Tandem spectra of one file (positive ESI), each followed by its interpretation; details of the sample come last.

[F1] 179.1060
peaks = [(95.0489,25),(107.0489,198,"C7H7O+ (loss of C4H8O)"),(135.0801,1000,"C9H11O+ (loss of C2H4O)"),(179.1062,292,"C11H15O2+ (precursor)")]
Identity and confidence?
The ion is C11H15O2+. Possibly formed in the source. It comes off at 5.0 min.

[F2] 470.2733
peaks = [(107.0853,27),(113.0594,1000,"C6H9O2+"),(121.1008,27),(123.0801,33),(147.1164,89,"C11H15+"),(151.1113,78,"C10H15O+"),(175.1110,149,"C12H15O+"),(193.1217,611,"C12H17O2+"),(235.1323,34),(279.1581,46,"C16H23O4+ (loss of C8H17NO4)")]
Identity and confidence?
C24H40NO8+; most likely C24H36O8 as [M+NH4]+. No structure assigned. It comes off at 5.1 min.

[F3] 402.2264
peaks = [(113.0595,1000,"C6H9O2+"),(133.0645,57,"C9H9O+"),(135.0801,112,"C9H11O+"),(163.1116,26),(179.1063,281,"C11H15O2+"),(247.1322,56,"C15H19O3+ (loss of C8H13NO2)")]
Annotation?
C23H32NO5+; most likely C23H28O5 as [M+NH4]+. No structure assigned. Likely class: Benzene and substituted derivatives. It comes off at 5.1 min.
Structure candidates for C23H28O5 [M+NH4]+, most likely first: C=C(C)C(=O)OCCOc1ccc(C(C)(C)c2ccc(OCCO)cc2)cc1 (in silico), p=0.20 | none of these, p=0.80

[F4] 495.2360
peaks = [(87.0439,76,"C4H7O2+"),(117.0695,42,"C9H9+"),(131.0488,44,"C9H7O+"),(133.0644,42,"C9H9O+"),(135.0437,108,"C8H7O2+"),(143.0699,1000,"C7H11O3+"),(145.0644,112,"C10H9O+"),(171.0800,166,"C12H11O+"),(173.0956,566,"C12H13O+"),(259.1321,62,"C16H19O3+")]
What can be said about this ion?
The ion is C29H35O7+. It comes off at 5.2 min.

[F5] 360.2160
peaks = [(121.1008,92,"C9H13+"),(134.0597,29),(152.0703,101,"C8H10NO2+"),(164.0701,70,"C9H10NO2+ (loss of C12H20O2)"),(180.1014,252,"C10H14NO2+ (loss of C11H16O2)"),(192.1013,1000,"C11H14NO2+ (loss of C10H16O2)"),(360.2161,393,"C21H30NO4+ (precursor)")]
What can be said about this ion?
The ion is C21H30NO4+. It comes off at 5.3 min.

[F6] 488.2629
peaks = [(113.0594,1000,"C6H9O2+"),(131.0699,264,"C6H11O3+"),(135.0799,32),(179.1061,127,"C11H15O2+"),(247.1321,72,"C15H19O3+"),(265.1426,55,"C15H21O4+")]
Identity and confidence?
C27H38NO7+; most likely C27H34O7 as [M+NH4]+. No structure assigned. It comes off at 5.4 min.

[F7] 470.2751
peaks = [(113.0593,1000,"C6H9O2+"),(123.1163,132,"C9H15+"),(151.1112,51,"C10H15O+"),(193.1216,40),(279.1579,191,"C16H23O4+ (loss of C8H17NO4)"),(285.1320,28)]
Best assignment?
C24H40NO8+; most likely C24H36O8 as [M+NH4]+. No structure assigned. It comes off at 5.4 min.

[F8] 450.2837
peaks = [(81.0698,43,"C6H9+"),(123.1164,1000,"C9H15+"),(151.1114,154,"C10H15O+"),(283.1530,259,"C15H23O5+ (loss of C10H17NO)"),(433.2574,84,"C25H37O6+ (loss of NH3)")]
Annotation?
C25H40NO6+; most likely C25H36O6 as [M+NH4]+. No structure assigned. It comes off at 5.5 min.

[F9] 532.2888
peaks = [(87.0439,646,"C4H7O2+"),(113.0593,1000,"C6H9O2+"),(135.0800,126,"C9H11O+"),(161.0957,54,"C11H13O+"),(205.1219,21),(221.1167,76,"C13H17O3+"),(265.1425,279,"C15H21O4+"),(291.1579,330,"C17H23O4+")]
Annotation?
C29H42NO8+; most likely C29H38O8 as [M+NH4]+. No structure assigned. It comes off at 5.5 min.
Structure candidates for C29H38O8 [M+NH4]+, most likely first: C=C(C)C(=O)OCCOCCOc1ccc(C(C)(C)c2ccc(OCCOCCOC(C)=O)cc2)cc1 (in silico), p=0.22 | none of these, p=0.78

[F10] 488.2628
peaks = [(87.0438,1000,"C4H7O2+"),(113.0592,573,"C6H9O2+"),(135.0798,57,"C9H11O+"),(221.1165,142,"C13H17O3+"),(291.1576,45,"C17H23O4+ (loss of C10H15NO3)")]
What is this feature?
C27H38NO7+; most likely C27H34O7 as [M+NH4]+. No structure assigned. It comes off at 5.6 min.
Structure candidates for C27H34O7 [M+NH4]+, most likely first: C=C(C)C(=O)OCCOCCOc1ccc(C(C)(C)c2ccc(OCCOC(C)=O)cc2)cc1 (in silico), p=0.23 | none of these, p=0.77

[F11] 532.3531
peaks = [(113.0594,421),(129.0907,110),(130.0940,48),(263.0458,187,"C13H12O4P+"),(319.1086,426,"C17H20O4P+"),(341.2677,99),(375.1713,1000,"C21H28O4P+ (loss of C10H23N)"),(431.2334,443,"C25H36O4P+ (loss of C6H15N)"),(487.2958,323,"C29H44O4P+ (loss of C2H7N)"),(532.3516,296,"C31H51NO4P+ (precursor)")]
Which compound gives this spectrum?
Level 4: C31H50NO4P | [M+H]+. It comes off at 6.3 min.

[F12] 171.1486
peaks = [(83.0854,120,"C6H11+ (loss of C3H8N2O)"),(89.0707,713,"C3H9N2O+ (loss of C6H10)"),(93.0696,18),(100.1117,135,"C6H14N+ (loss of C3H5NO)"),(107.0849,15),(111.0800,100,"C7H11O+ (loss of C2H8N2)"),(113.0595,16),(125.0955,15),(147.9684,39),(171.1487,1000,"C9H19N2O+ (precursor)")]
What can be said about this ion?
C9H19N2O+; most likely C9H18N2O as [M+H]+. No structure assigned. It comes off at 6.9 min.
Structure candidates for C9H18N2O [M+H]+, most likely first: 1-Cyclohexyl-3-ethylurea, CCNC(=O)NC1CCCCC1, p=0.23 | 2-amino-N-cyclohexylpropanamide, CC(N)C(=O)NC1CCCCC1, p=0.07 | none of these, p=0.70

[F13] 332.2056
peaks = [(101.0595,191,"C5H9O2+"),(109.0645,294,"C7H9O+"),(113.0594,320,"C6H9O2+"),(121.1007,193,"C9H13+"),(123.0802,186,"C8H11O+"),(139.0750,188,"C8H11O2+ (loss of C8H19NO4)"),(149.0596,206,"C9H9O2+ (loss of C7H21NO4)"),(167.1064,260,"C10H15O2+ (loss of C6H15NO4)"),(169.0855,1000,"C9H13O3+ (loss of C7H17NO3)"),(255.1216,120,"C13H19O5+ (loss of C3H11NO)")]
Best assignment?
C16H30NO6+; most likely C16H26O6 as [M+NH4]+. No structure assigned. It comes off at 7.1 min.

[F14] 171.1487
peaks = [(83.0854,129,"C6H11+ (loss of C3H8N2O)"),(89.0708,682,"C3H9N2O+ (loss of C6H10)"),(93.0697,18),(100.1119,194,"C6H14N+ (loss of C3H5NO)"),(107.0853,42,"C8H11+ (loss of CH8N2O)"),(111.0800,100,"C7H11O+ (loss of C2H8N2)"),(125.0957,86,"C8H13O+ (loss of CH6N2)"),(147.9451,17),(147.9687,49),(171.1488,1000,"C9H19N2O+ (precursor)")]
Best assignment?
C9H19N2O+; most likely C9H18N2O as [M+H]+. No structure assigned. It comes off at 7.3 min.
Structure candidates for C9H18N2O [M+H]+, most likely first: 1-Cyclohexyl-3-ethylurea, CCNC(=O)NC1CCCCC1, p=0.23 | 2-amino-N-cyclohexylpropanamide, CC(N)C(=O)NC1CCCCC1, p=0.07 | none of these, p=0.70

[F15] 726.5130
peaks = [(95.0854,224,"C7H11+"),(107.0852,306,"C8H11+"),(125.0595,276,"C7H9O2+"),(143.0699,655,"C7H11O3+"),(183.1011,1000,"C10H15O3+"),(241.1427,261,"C13H21O4+"),(319.2261,311,"C20H31O3+"),(337.2364,566,"C20H33O4+"),(355.2469,728,"C20H35O5+"),(709.4865,475,"C40H69O10+ (loss of NH3)")]
Annotation?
The ion is C40H72NO10+. It comes off at 7.7 min.

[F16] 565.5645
peaks = [(281.2941,302,"C18H37N2+"),(282.2780,1000,"C18H36NO+"),(299.3043,210,"C18H39N2O+"),(309.3251,284,"C20H41N2+"),(310.3091,960,"C20H40NO+"),(327.3357,209,"C20H43N2O+"),(565.5652,155,"C36H73N2O2+ (precursor)")]
Annotation?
The ion is C36H73N2O2+. Likely class: Fatty Acyls. It comes off at 8.0 min.

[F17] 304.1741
peaks = [(113.0594,1000,"C6H9O2+ (loss of C8H17NO4)"),(132.9037,23),(189.9248,402)]
What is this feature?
The ion is C14H26NO6+. Likely class: Carboxylic acids and derivatives. It comes off at 8.9 min.

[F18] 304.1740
peaks = [(113.0594,1000,"C6H9O2+ (loss of C8H17NO4)"),(132.9034,24),(189.9248,437)]
Best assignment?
The ion is C14H26NO6+. Likely class: Carboxylic acids and derivatives. It comes off at 9.0 min.

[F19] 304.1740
peaks = [(113.0594,1000,"C6H9O2+ (loss of C8H17NO4)"),(132.9038,34),(189.9249,522)]
What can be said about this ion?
The ion is C14H26NO6+. It comes off at 9.2 min.

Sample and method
Source: Homo sapiens
Acquired on: Q Exactive
Extract: methanol-water (1:1)
Clinical group: no disease reported
Method: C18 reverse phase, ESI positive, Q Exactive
Material: tooth powder
Dataset: phase2 1000 teeth
Tags: Teeth, Stains
Repository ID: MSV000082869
